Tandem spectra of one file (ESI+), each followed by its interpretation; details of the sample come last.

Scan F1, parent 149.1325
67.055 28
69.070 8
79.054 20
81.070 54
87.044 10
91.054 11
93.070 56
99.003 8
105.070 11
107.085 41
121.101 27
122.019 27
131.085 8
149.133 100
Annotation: Ion formula C11H17+; adduct and structure open. Retention 184 s.
Assigned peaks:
67.055 = C5H7+
69.070 = C5H9+
79.054 = C6H7+
81.070 = C6H9+
91.054 = C7H7+
93.070 = C7H9+
105.070 = C8H9+
107.085 = C8H11+
121.101 = C9H13+
149.133 = C11H17+ (precursor)

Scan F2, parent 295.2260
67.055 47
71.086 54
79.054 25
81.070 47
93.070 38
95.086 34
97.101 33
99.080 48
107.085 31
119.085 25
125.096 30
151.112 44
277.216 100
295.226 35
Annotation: Ion formula C18H31O3+; adduct and structure open. Retention 185 s.
Assigned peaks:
67.055 = C5H7+
71.086 = C5H11+
79.054 = C6H7+
81.070 = C6H9+
93.070 = C7H9+
95.086 = C7H11+
97.101 = C7H13+
99.080 = C6H11O+
107.085 = C8H11+
119.085 = C9H11+
125.096 = C8H13O+
151.112 = C10H15O+
277.216 = C18H29O2+
295.226 = C18H31O3+ (precursor)

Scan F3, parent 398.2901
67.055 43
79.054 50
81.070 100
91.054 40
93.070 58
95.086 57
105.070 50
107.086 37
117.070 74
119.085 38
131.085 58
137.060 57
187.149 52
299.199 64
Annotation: Ion formula C22H40NO5+; adduct and structure open. Retention 187 s.
Assigned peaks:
67.055 = C5H7+
79.054 = C6H7+
81.070 = C6H9+
91.054 = C7H7+
93.070 = C7H9+
95.086 = C7H11+
105.070 = C8H9+
107.086 = C8H11+
117.070 = C9H9+
119.085 = C9H11+
131.085 = C10H11+
137.060 = C8H9O2+
187.149 = C14H19+
299.199 = C20H27O2+

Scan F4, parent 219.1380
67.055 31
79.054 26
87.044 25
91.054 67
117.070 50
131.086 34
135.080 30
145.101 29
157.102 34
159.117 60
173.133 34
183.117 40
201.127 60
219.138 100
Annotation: Ion formula C14H19O2+; adduct and structure open. Retention 188 s.
Assigned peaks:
67.055 = C5H7+
79.054 = C6H7+
87.044 = C4H7O2+
91.054 = C7H7+
117.070 = C9H9+
131.086 = C10H11+
135.080 = C9H11O+
145.101 = C11H13+
157.102 = C12H13+
159.117 = C12H15+
173.133 = C13H17+
183.117 = C14H15+
201.127 = C14H17O+
219.138 = C14H19O2+ (precursor)

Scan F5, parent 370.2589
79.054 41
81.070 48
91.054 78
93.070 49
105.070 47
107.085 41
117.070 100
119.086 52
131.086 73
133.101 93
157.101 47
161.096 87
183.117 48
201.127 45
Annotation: Ion formula C20H36NO5+; adduct and structure open. Retention 188 s.
Assigned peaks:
79.054 = C6H7+
81.070 = C6H9+
91.054 = C7H7+
93.070 = C7H9+
105.070 = C8H9+
107.085 = C8H11+
117.070 = C9H9+
119.086 = C9H11+
131.086 = C10H11+
133.101 = C10H13+
157.101 = C12H13+
161.096 = C11H13O+
183.117 = C14H15+
201.127 = C14H17O+

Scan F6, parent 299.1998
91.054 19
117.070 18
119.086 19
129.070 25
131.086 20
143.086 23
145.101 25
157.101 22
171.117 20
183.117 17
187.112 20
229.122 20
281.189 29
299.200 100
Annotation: Ion formula C20H27O2+; adduct and structure open. Retention 188 s.
Assigned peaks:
91.054 = C7H7+
117.070 = C9H9+
119.086 = C9H11+
129.070 = C10H9+
131.086 = C10H11+
143.086 = C11H11+
145.101 = C11H13+
157.101 = C12H13+
171.117 = C13H15+
183.117 = C14H15+
187.112 = C13H15O+
229.122 = C15H17O2+
281.189 = C20H25O+
299.200 = C20H27O2+ (precursor)

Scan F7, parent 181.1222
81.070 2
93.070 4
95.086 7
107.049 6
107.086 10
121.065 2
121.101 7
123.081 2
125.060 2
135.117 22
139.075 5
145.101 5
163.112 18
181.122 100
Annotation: Neutral formula C11H16O2 ([M+H]+); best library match Dihydroactinidiolide, SMILES CC1(C)CCCC2(C)OC(=O)C=C12. Retention 190 s.
Assigned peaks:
81.070 = C6H9+
93.070 = C7H9+
95.086 = C7H11+
107.049 = C7H7O+
107.086 = C8H11+
121.065 = C8H9O+
121.101 = C9H13+
123.081 = C8H11O+
125.060 = C7H9O2+
135.117 = C10H15+
139.075 = C8H11O2+
145.101 = C11H13+
163.112 = C11H15O+
181.122 = C11H17O2+ (precursor)

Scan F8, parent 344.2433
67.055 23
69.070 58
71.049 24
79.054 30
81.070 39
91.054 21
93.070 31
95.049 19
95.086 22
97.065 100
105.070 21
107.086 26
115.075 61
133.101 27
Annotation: Likely formula C18H30O5 ([M+NH4]+, ion C18H34NO5+). Retention 191 s.
Assigned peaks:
67.055 = C5H7+
69.070 = C5H9+
71.049 = C4H7O+
79.054 = C6H7+
81.070 = C6H9+
91.054 = C7H7+
93.070 = C7H9+
95.049 = C6H7O+
95.086 = C7H11+
97.065 = C6H9O+
105.070 = C8H9+
107.086 = C8H11+
115.075 = C6H11O2+
133.101 = C10H13+

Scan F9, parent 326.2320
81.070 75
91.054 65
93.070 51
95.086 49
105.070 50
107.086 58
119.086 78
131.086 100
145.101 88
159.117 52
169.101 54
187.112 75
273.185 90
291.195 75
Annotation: Ion formula C18H32NO4+; adduct and structure open. Retention 191 s.
Assigned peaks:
81.070 = C6H9+
91.054 = C7H7+
93.070 = C7H9+
95.086 = C7H11+
105.070 = C8H9+
107.086 = C8H11+
119.086 = C9H11+
131.086 = C10H11+
145.101 = C11H13+
159.117 = C12H15+
169.101 = C13H13+
273.185 = C18H25O2+
291.195 = C18H27O3+

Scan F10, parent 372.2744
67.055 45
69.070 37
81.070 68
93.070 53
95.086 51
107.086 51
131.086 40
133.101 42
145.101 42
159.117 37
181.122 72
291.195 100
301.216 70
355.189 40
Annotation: Likely formula C20H34O5 ([M+NH4]+, ion C20H38NO5+). Retention 191 s.
Assigned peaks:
67.055 = C5H7+
69.070 = C5H9+
81.070 = C6H9+
93.070 = C7H9+
95.086 = C7H11+
107.086 = C8H11+
131.086 = C10H11+
133.101 = C10H13+
145.101 = C11H13+
159.117 = C12H15+
181.122 = C11H17O2+
291.195 = C18H27O3+
301.216 = C20H29O2+

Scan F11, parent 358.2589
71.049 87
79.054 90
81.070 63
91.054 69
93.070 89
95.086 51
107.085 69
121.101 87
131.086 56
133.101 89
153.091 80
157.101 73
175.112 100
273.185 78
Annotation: Likely formula C19H32O5 ([M+NH4]+, ion C19H36NO5+). Retention 192 s.
Assigned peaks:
71.049 = C4H7O+
79.054 = C6H7+
81.070 = C6H9+
91.054 = C7H7+
93.070 = C7H9+
95.086 = C7H11+
107.085 = C8H11+
121.101 = C9H13+
131.086 = C10H11+
133.101 = C10H13+
153.091 = C9H13O2+
157.101 = C12H13+
175.112 = C12H15O+
273.185 = C18H25O2+

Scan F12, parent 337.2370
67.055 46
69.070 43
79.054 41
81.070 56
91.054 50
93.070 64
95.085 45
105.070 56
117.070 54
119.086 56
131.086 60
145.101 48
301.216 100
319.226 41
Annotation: Likely formula C20H32O4 ([M+H]+, ion C20H33O4+). Retention 196 s.
Assigned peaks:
67.055 = C5H7+
69.070 = C5H9+
79.054 = C6H7+
81.070 = C6H9+
91.054 = C7H7+
93.070 = C7H9+
95.085 = C7H11+
105.070 = C8H9+
117.070 = C9H9+
119.086 = C9H11+
131.086 = C10H11+
145.101 = C11H13+
301.216 = C20H29O2+
319.226 = C20H31O3+
Structure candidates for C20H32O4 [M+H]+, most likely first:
16% PGB1, CCCCCC(O)C=CC1=C(CCCCCCC(=O)O)C(=O)CC1
84% other

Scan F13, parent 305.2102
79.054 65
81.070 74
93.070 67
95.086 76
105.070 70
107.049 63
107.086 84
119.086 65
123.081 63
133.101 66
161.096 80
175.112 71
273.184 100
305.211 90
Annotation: Ion formula C19H29O3+; adduct and structure open. Retention 196 s.
Assigned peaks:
79.054 = C6H7+
81.070 = C6H9+
93.070 = C7H9+
95.086 = C7H11+
105.070 = C8H9+
107.049 = C7H7O+
107.086 = C8H11+
119.086 = C9H11+
123.081 = C8H11O+
133.101 = C10H13+
161.096 = C11H13O+
175.112 = C12H15O+
273.184 = C18H25O2+
305.211 = C19H29O3+ (precursor)
Structure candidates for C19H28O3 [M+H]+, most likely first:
12% CCC=CC=C1C(=O)C=CC1CCCCCCCC(=O)OC
88% other

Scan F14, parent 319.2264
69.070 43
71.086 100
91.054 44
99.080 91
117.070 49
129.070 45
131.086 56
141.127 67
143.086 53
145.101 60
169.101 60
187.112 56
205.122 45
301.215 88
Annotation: Ion formula C20H31O3+; adduct and structure open. Retention 197 s.
Assigned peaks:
69.070 = C5H9+
71.086 = C5H11+
91.054 = C7H7+
99.080 = C6H11O+
117.070 = C9H9+
129.070 = C10H9+
131.086 = C10H11+
141.127 = C9H17O+
143.086 = C11H11+
145.101 = C11H13+
169.101 = C13H13+
187.112 = C13H15O+
205.122 = C13H17O2+
301.215 = C20H29O2+

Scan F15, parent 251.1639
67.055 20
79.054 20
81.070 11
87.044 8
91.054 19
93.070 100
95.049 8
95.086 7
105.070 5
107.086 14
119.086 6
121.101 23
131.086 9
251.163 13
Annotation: Ion formula C15H23O3+; adduct and structure open. Retention 197 s.
Assigned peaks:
67.055 = C5H7+
79.054 = C6H7+
81.070 = C6H9+
87.044 = C4H7O2+
91.054 = C7H7+
93.070 = C7H9+
95.049 = C6H7O+
95.086 = C7H11+
105.070 = C8H9+
107.086 = C8H11+
119.086 = C9H11+
121.101 = C9H13+
131.086 = C10H11+
251.163 = C15H23O3+ (precursor)

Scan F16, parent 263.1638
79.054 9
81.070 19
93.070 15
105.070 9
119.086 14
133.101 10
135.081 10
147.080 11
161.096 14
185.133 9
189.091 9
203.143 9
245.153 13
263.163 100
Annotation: Ion formula C16H23O3+; adduct and structure open. Retention 198 s.
Assigned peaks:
79.054 = C6H7+
81.070 = C6H9+
93.070 = C7H9+
105.070 = C8H9+
119.086 = C9H11+
133.101 = C10H13+
135.081 = C9H11O+
147.080 = C10H11O+
161.096 = C11H13O+
185.133 = C14H17+
189.091 = C12H13O2+
203.143 = C14H19O+
245.153 = C16H21O2+
263.163 = C16H23O3+ (precursor)

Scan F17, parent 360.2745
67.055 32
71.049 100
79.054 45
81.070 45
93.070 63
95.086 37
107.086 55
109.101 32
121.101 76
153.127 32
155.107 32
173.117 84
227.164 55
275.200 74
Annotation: Likely formula C19H34O5 ([M+NH4]+, ion C19H38NO5+). Retention 198 s.
Assigned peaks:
67.055 = C5H7+
71.049 = C4H7O+
79.054 = C6H7+
81.070 = C6H9+
93.070 = C7H9+
95.086 = C7H11+
107.086 = C8H11+
109.101 = C8H13+
121.101 = C9H13+
153.127 = C10H17O+
155.107 = C9H15O2+
173.117 = C9H17O3+
227.164 = C13H23O3+
275.200 = C18H27O2+

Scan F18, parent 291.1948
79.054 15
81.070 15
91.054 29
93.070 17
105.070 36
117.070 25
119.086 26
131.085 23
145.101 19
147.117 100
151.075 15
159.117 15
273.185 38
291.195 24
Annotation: Ion formula C18H27O3+; adduct and structure open. Retention 198 s.
Assigned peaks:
79.054 = C6H7+
81.070 = C6H9+
91.054 = C7H7+
93.070 = C7H9+
105.070 = C8H9+
117.070 = C9H9+
119.086 = C9H11+
131.085 = C10H11+
145.101 = C11H13+
147.117 = C11H15+
151.075 = C9H11O2+
159.117 = C12H15+
273.185 = C18H25O2+
291.195 = C18H27O3+ (precursor)

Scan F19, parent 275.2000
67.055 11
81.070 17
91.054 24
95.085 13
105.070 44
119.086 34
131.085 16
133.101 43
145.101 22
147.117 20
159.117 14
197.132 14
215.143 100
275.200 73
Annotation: Ion formula C18H27O2+; adduct and structure open. Retention 200 s.
Assigned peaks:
67.055 = C5H7+
81.070 = C6H9+
91.054 = C7H7+
95.085 = C7H11+
105.070 = C8H9+
119.086 = C9H11+
131.085 = C10H11+
133.101 = C10H13+
145.101 = C11H13+
147.117 = C11H15+
159.117 = C12H15+
197.132 = C15H17+
215.143 = C15H19O+
275.200 = C18H27O2+ (precursor)

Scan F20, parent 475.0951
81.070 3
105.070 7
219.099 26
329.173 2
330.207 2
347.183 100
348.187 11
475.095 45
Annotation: Not annotated. Retention 201 s.

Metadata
Source given for the study: environmental samples
Instrument: Q Exactive
Preparation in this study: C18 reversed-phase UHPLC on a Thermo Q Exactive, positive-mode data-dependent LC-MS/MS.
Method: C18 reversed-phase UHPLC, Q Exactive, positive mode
Project: EMP 500 Metabolomics
